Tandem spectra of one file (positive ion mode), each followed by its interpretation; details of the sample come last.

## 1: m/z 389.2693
- 50-100%: 371.2585 [C24H35O3+ loss of H2O]
- 20-50%: 325.2532 [C23H33O+ loss of CH2O2 + H2O] 372.2627
- 5-20%: 353.2484 [C24H33O2+ loss of 2 H2O] 147.1173 [C11H15+] 326.2565 389.2691 [C24H37O4+ precursor] 145.1021 335.2368 [C24H31O+ loss of 3 H2O] 307.2419 [C23H31+ loss of CH6O4]
- 0-5%: 199.1483 [C15H19+ loss of C9H18O4] 213.1649 211.1493 354.2511 197.1339 165.1279 243.1386 161.1331
Annotation: Ion formula C24H37O4+; adduct and structure open. Possibly formed in the source. Estimated probability 1.00. Retention 304 s.

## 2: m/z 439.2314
- 50-100%: 439.2306 [C21H36NaO8+ precursor]
- 5-20%: 379.2072 [C19H32NaO6+ loss of C2H4O2] 437.2534 319.1900 [C19H27O4+ loss of C2H9NaO4] 121.1013 [C9H13+]
- 0-5%: 177.1658 95.0859 [C7H11+] 380.2103 423.3495 259.1662 [C15H24NaO2+ loss of C6H12O6] 377.2286 [C20H34NaO5+ loss of CH2O3] 320.1869 107.0850 [C8H11+] 109.1026 135.1161 [C10H15+] 261.1940 425.1329 227.1992 [C14H27O2+]
Annotation: Ion C21H36NaO8+, likely [M+Na]+ of C21H36O8; structure open. Likely class: Carboxylic acids and derivatives. Estimated probability 0.96. Retention 340 s.

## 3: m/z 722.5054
- 50-100%: 722.5046 [C37H72NO12+ precursor]
- 20-50%: 247.2061 [C17H27O+] 719.4947
- 5-20%: 133.0864 89.0593 [C4H9O2+] 291.2316 [C19H31O2+] 665.3513 705.4784 [C37H69O12+ loss of NH3] 485.2950 [C22H45O11+] 720.4921 641.3542 545.3040 666.3541 605.3251 221.1416 [C13H19NO2+•] 85.1020 [C6H13+] 425.2689 165.0903 [C10H13O2+]
Annotation: Ion formula C37H72NO12+; adduct and structure open. Estimated probability 0.90. Retention 378 s.

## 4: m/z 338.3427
- 50-100%: 338.3425 [C22H44NO+ precursor]
- 5-20%: 321.3153 [C22H41O+ loss of NH3] 97.1012 [C7H13+] 303.3047 [C22H39+ loss of H2O + NH3] 83.0850 [C6H11+]
- 0-5%: 322.3171 114.0929 135.1155 [C10H15+] 125.1319 [C9H17+] 149.1346 142.1226 [C8H16NO+ loss of C14H28] 95.0847 [C7H11+] 111.1169 [C8H15+] 198.1835 81.0713 181.1597 240.2321 [C15H30NO+ loss of C7H14] 121.1000 [C9H13+]
Annotation: Ion C22H44NO+, likely [M+H]+ of C22H43NO; structure open. Likely class: Fatty Acyls. Estimated probability 0.97. Retention 499 s.

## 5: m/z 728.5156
- 50-100%: 171.1387 [C10H19O2+]
- 20-50%: 728.5154 [C36H74NO13+ precursor]
- 5-20%: 172.1418
- 0-5%: 199.1705 143.1068 215.1666 725.4024 89.0605 127.1119 726.4092 177.1090 589.3533 269.2489 711.4903 270.2531 303.2213 665.3807 173.1451
Annotation: Ion C36H74NO13+, likely [M+NH4]+ of C36H70O13; structure open. Estimated probability 0.98. Retention 420 s.
Ranked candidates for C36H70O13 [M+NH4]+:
  CCCCCCCC(=O)OCCOCCOCCOCCOCCOCCOCCOCCOCCOCCOC(=O)CCCCCCC 0.45
  CCCCCCCC(=O)OCCOCCOCCOCCOCCOCCOCCOCCOCCOCCOC(=O)C(CC)CCCC 0.15
  CCCCC(CC)C(=O)OCCOCCOCCOCCOCCOCCOCCOCCOCCOCCOC(=O)C(CC)CCCC 0.04
  something else 0.36

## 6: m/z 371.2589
- 50-100%: 371.2589 [C24H35O3+ precursor] 325.2530 [C23H33O+ loss of CH2O2]
- 20-50%: 147.1176 145.1022 353.2470 [C24H33O2+ loss of H2O] 307.2444
- 5-20%: 199.1487 [C15H19+ loss of C9H16O3] 326.2576 211.1486 [C16H19+ loss of C8H16O3] 335.2352 [C24H31O+ loss of 2 H2O] 197.1315 [C15H17+ loss of C9H18O3] 171.1194 119.0863 [C9H11+] 165.1271 [C11H17O+] 213.1641 [C16H21+ loss of C8H14O3] 354.2514 243.1384 [C16H19O2+ loss of C8H16O] 161.1337
Annotation: Ion formula C24H35O3+; adduct and structure open. Possibly formed in the source. Estimated probability 1.00. Retention 304 s.

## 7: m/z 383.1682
- 50-100%: 383.1689 [C17H28NaO8+ precursor]
- 5-20%: 323.1469 [C15H24NaO6+ loss of C2H4O2] 121.1018 [C9H13+] 381.1885
- 0-5%: 93.0704 [C7H9+] 79.0537 [C6H7+] 324.1484 321.1668 [C16H26NaO5+ loss of CH2O3] 94.0733 315.9649 380.1787 95.0864 365.2143 241.1395 [C11H22NaO4+ loss of C6H6O4] 102.0186 149.0987 192.0979 283.1525
Annotation: Ion C17H28NaO8+, likely [M+Na]+ of C17H28O8; structure open. Likely class: Carboxylic acids and derivatives. Estimated probability 0.92. Retention 272 s.
Ranked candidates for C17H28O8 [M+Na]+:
  4,6,8-triacetyloxynonan-2-yl acetate, CC(=O)OC(C)CC(CC(CC(C)OC(C)=O)OC(C)=O)OC(C)=O 0.30
  [5-acetyloxy-3,3-bis(2-acetyloxyethyl)pentyl] acetate, CC(=O)OCCC(CCOC(C)=O)(CCOC(C)=O)CCOC(C)=O 0.20
  [(2R,3R,4R,5S)-3,4,5-triacetyloxynonan-2-yl] acetate, CCCCC(OC(C)=O)C(OC(C)=O)C(OC(C)=O)C(C)OC(C)=O 0.07
  [(2S,3S,4R)-2,3,4-triacetyloxynonyl] acetate, CCCCCC(OC(C)=O)C(OC(C)=O)C(COC(C)=O)OC(C)=O 0.04
  something else 0.39

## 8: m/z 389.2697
- 50-100%: 371.2581 [C24H35O3+ loss of H2O]
- 20-50%: 325.2533 [C23H33O+ loss of CH2O2 + H2O] 372.2620 353.2490 [C24H33O2+ loss of 2 H2O] 147.1176
- 5-20%: 145.1022 326.2551 389.2717 [C24H37O4+ precursor] 335.2375 [C24H31O+ loss of 3 H2O] 307.2417 [C23H31+ loss of CH6O4] 199.1486 [C15H19+ loss of C9H18O4] 213.1650
- 0-5%: 157.1017 [C12H13+] 197.1328 [C15H17+ loss of C9H20O4] 354.2495 211.1490 373.2639 169.1024
Annotation: Ion formula C24H37O4+; adduct and structure open. Likely class: Steroids and steroid derivatives. Possibly formed in the source. Estimated probability 1.00. Retention 303 s.

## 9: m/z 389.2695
- 50-100%: 371.2586 [C24H35O3+ loss of H2O]
- 20-50%: 325.2535 [C23H33O+ loss of CH2O2 + H2O] 372.2617
- 5-20%: 353.2487 [C24H33O2+ loss of 2 H2O] 147.1179 326.2568 389.2689 [C24H37O4+ precursor] 145.1018 [C11H13+] 307.2421 [C23H31+ loss of CH6O4] 335.2370 [C24H31O+ loss of 3 H2O] 199.1479 [C15H19+ loss of C9H18O4] 213.1646 [C16H21+ loss of C8H16O4]
- 0-5%: 354.2498 159.1178 197.1329 211.1486 161.1334 165.1280
Annotation: Ion formula C24H37O4+; adduct and structure open. Likely class: Steroids and steroid derivatives. Possibly formed in the source. Estimated probability 1.00. Retention 305 s.

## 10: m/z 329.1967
- 50-100%: 149.1329 [C11H17+ loss of C6H12O6]
- 5-20%: 107.0853 [C8H11+] 150.1362 121.1005 [C9H13+] 93.0696 [C7H9+] 79.0548 [C6H7+]
- 0-5%: 95.0872 269.1755 167.1431 81.0690 108.0894 209.1549 83.0853 111.0798 329.1954 [C17H29O6+ precursor] 207.1784 105.0465 133.1087
Annotation: Ion C17H29O6+, likely [M+H]+ of C17H28O6; structure open. Likely class: Carboxylic acids and derivatives. Estimated probability 0.90. Retention 311 s.

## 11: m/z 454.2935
- 50-100%: 313.2747 [C19H37O3+ loss of C2H8NO4P] 454.2913 [C21H45NO7P+ precursor]
- 5-20%: 314.2771 436.2821 [C21H43NO6P+ loss of H2O] 393.2412 [C19H38O6P+ loss of C2H7NO] 282.2801 [C18H36NO+ loss of C3H9O6P] 452.2319 177.1130
- 0-5%: 437.2880 394.2430 85.1022 198.0546 275.1980 451.2347 216.0698 283.2854 171.1429 219.1353
Annotation: Fragments are those of a lysophosphatidylethanolamine. Mass fits LPE 16:0, C21H44NO7P, as [M+H]+. Retention 346 s.

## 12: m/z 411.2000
- 50-100%: 411.1996 [C19H32NaO8+ precursor]
- 5-20%: 351.1802 [C19H27O6+ loss of H5NaO2] 149.1332 [C11H17+] 409.2204
- 0-5%: 291.1580 [C17H23O4+ loss of C2H9NaO4] 119.0866 352.1769 107.0855 [C8H11+] 79.0537 [C6H7+] 150.1339 121.1013 [C9H13+] 349.1967 [C18H30NaO5+ loss of CH2O3] 93.0693 [C7H9+] 189.1586 169.0971 231.1423 251.1669 405.1633
Annotation: Ion C19H32NaO8+, likely [M+Na]+ of C19H32O8; structure open. Likely class: Carboxylic acids and derivatives. Estimated probability 0.95. Retention 309 s.

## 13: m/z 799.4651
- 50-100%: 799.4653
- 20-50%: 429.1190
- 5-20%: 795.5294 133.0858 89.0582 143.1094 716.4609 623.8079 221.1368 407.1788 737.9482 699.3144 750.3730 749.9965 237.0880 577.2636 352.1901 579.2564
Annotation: No annotation. Retention 266 s.

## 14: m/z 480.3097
- 50-100%: 339.2909 480.3086 [C23H47NO7P+ precursor]
- 20-50%: 340.2907
- 5-20%: 308.2934 [C20H38NO+ loss of C3H9O6P] 419.2619 462.2963 [C23H45NO6P+ loss of H2O] 456.1727 87.0424 449.1559 155.0091 [C3H8O5P+] 216.0667 254.1439 463.3004 95.0869 121.1048 237.9663 359.2114 450.1613
Annotation: Fragments are those of a lysophosphatidylethanolamine. Mass fits LPE 18:1, C23H46NO7P, as [M+H]+. Double-bond position and branching are not determined. Retention 354 s.

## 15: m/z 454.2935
- 50-100%: 313.2754
- 5-20%: 314.2802 199.1662 95.0845 [C7H11+] 452.2383 153.0380 313.3602 315.2803 452.3207 119.0826 111.1150 371.1669
- 0-5%: 91.0554 124.0192 89.0605 [C4H9O2+] 151.1331 194.1227 195.0487
Annotation: Fragments are those of a lysophosphatidylethanolamine. Mass fits LPE 16:0, C21H44NO7P, as [M+H]+. Branching and the place of the chain on the backbone are not determined. Retention 339 s.

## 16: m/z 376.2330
- 50-100%: 121.1015 [C9H13+] 299.1832 [C16H27O5+ loss of C2H7NO2]
- 20-50%: 239.1670 [C17H21N+•] 161.1331 [C12H17+] 179.1509
- 5-20%: 301.1643 [C15H25O6+ loss of C3H9NO] 133.1013 109.0987 122.1091 237.1521 241.1458 93.0689 [C7H9+] 197.1564 376.2326 [C18H34NO7+ precursor] 143.1012 181.1213 [C11H17O2+ loss of C7H17NO5] 81.0688 [C6H9+] 240.1698
Annotation: Ion formula C18H34NO7+; adduct and structure open. Estimated probability 0.99. Retention 274 s.

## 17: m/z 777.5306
- 50-100%: 371.2589 [C24H35O3+] 389.2689 [C24H37O4+]
- 20-50%: 325.2530 [C23H33O+] 372.2621
- 5-20%: 353.2491 [C24H33O2+] 390.2718 326.2568 147.1173 [C11H15+] 335.2376 [C24H31O+] 307.2423 [C23H31+]
- 0-5%: 373.2629 213.1642 [C16H21+] 211.1497 199.1482 354.2489 391.2761 197.1327 145.1002
Annotation: Ion formula C48H73O8+; adduct and structure open. Likely class: Steroids and steroid derivatives. Estimated probability 1.00. Retention 304 s.

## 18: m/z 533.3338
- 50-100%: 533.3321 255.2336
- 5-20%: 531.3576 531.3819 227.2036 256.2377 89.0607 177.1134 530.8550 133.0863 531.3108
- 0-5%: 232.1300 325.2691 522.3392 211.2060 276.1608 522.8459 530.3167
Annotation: Not annotated. Retention 401 s.

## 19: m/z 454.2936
- 50-100%: 313.2742 [C19H37O3+ loss of C2H8NO4P]
- 20-50%: 454.2946 [C21H45NO7P+ precursor] 436.2861
- 5-20%: 314.2752 282.2789 [C18H36NO+ loss of C3H9O6P] 452.2354 216.0653 437.2871 393.2445 339.1455
- 0-5%: 313.2266 451.2381 275.2045 155.0132 145.1022 395.2399 133.0993 135.0821
Annotation: LPE 16:0, C21H44NO7P, [M+H]+; lysophosphatidylethanolamine by its class-specific fragments. Retention 345 s.

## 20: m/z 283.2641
- 50-100%: 265.2533 [C18H33O+ loss of H2O] 247.2422 [C18H31+ loss of 2 H2O]
- 20-50%: 139.1120 [C9H15O+ loss of C9H20O] 135.1173 [C10H15+ loss of C8H20O2] 149.1328 [C11H17+ loss of C7H18O2] 125.0973 83.0856 [C6H11+] 177.1640 81.0699 [C6H9+] 121.1018 [C9H13+ loss of C9H22O2] 97.1021 181.1596 167.1427 [C11H19O+ loss of C7H16O] 266.2573 85.1020 [C6H13+ loss of C12H22O2] 111.1174 [C8H15+ loss of C10H20O2] 157.1222 [C9H17O2+ loss of C9H18] 163.1475
Annotation: Ion formula C18H35O2+; adduct and structure open. Estimated probability 1.00. Retention 384 s.

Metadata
Organism: Homo sapiens
Mass spectrometer: maXis
Study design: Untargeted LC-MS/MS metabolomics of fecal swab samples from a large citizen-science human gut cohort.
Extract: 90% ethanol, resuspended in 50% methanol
Material: feces
Clinical group: unhealthy (not otherwise specified)
Study: AmericanGut3K dataset
Keywords: Fecal
